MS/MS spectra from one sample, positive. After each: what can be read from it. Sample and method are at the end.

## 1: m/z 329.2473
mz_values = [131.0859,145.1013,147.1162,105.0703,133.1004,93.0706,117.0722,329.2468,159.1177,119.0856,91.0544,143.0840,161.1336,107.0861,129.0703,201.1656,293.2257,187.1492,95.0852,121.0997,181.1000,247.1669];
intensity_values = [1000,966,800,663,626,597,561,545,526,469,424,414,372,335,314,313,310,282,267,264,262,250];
annotation = ["C10H11+","C11H13+","C11H15+","C8H9+","C10H13+","C7H9+","","C22H33O2+ precursor","","C9H11+","C7H7+","","","C8H11+","C10H9+","","C22H29+ (2 H2O lost)","","C7H11+","","",""]
Composition C22H33O2+; not identified further. RT = 7.8 min

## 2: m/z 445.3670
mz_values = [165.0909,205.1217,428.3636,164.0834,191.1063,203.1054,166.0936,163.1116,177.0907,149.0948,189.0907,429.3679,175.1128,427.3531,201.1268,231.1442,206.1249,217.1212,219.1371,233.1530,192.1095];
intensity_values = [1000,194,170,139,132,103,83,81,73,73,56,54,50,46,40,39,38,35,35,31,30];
annotation = ["C10H13O2+","C13H17O2+","C29H48O2+•","C10H12O2+•","C12H15O2+","","","C11H15O+","C11H13O2+","","C12H13O2+","","","","","","","","","",""]
Composition C29H49O3+; not identified further. Likely class: Prenol lipids. RT = 8.8 min

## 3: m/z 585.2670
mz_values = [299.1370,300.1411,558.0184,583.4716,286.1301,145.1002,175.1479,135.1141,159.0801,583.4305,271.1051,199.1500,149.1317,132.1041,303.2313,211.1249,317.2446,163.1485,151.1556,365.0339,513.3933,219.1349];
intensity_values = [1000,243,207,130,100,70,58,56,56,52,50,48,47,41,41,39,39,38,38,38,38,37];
Not annotated. RT = 8.8 min

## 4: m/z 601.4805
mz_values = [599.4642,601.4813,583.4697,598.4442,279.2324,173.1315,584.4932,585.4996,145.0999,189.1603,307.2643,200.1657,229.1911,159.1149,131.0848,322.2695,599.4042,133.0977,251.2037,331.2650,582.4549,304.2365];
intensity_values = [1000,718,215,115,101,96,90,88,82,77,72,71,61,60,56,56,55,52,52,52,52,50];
Not annotated. RT = 9.1 min

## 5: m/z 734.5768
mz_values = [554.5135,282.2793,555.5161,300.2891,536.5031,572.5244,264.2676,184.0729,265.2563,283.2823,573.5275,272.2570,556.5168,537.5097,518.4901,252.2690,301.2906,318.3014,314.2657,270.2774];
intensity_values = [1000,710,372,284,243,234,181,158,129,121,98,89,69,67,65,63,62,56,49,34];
annotation = ["C34H68NO4+","C18H36NO+","","C18H38NO2+","C34H66NO3+","C34H70NO5+","C18H34N+","C9H12O4+•","","","","","","","","C17H34N+","","","",""]
C40H80NO10+; most likely C40H79NO10 as [M+H]+. No structure assigned. Likely class: Sphingolipids. RT = 9.2 min

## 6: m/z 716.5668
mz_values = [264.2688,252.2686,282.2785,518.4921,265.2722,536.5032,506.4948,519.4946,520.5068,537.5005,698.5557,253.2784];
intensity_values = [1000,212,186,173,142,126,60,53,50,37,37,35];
annotation = ["C18H34N+","C17H34N+","C18H36NO+","C34H64NO2+","","C34H66NO3+","","","C34H66NO2+","","",""]
C40H78NO9+; most likely C40H77NO9 as [M+H]+. No structure assigned. Likely class: Sphingolipids. RT = 9.5 min

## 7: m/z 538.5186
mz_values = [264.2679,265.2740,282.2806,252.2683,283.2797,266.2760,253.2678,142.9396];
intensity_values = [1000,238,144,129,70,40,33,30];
annotation = ["C18H34N+","","","C17H34N+","","","",""]
Lipid: Cer 18:1;O2/16:0 (C34H67NO3, [M+H]+). Double-bond positions are not determined. RT = 10.5 min

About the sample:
Sample origin: Mus musculus
Acquired on: impact
Run details: extract: methanol-water (1:1); material: caecum tissue; method: C18 RP-UHPLC, Bruker Maxis Impact, positive ESI; health: healthy
Dataset: SEED Grants - Intestinal FXR agonism protects against colon cancer via secondary metabolites communication
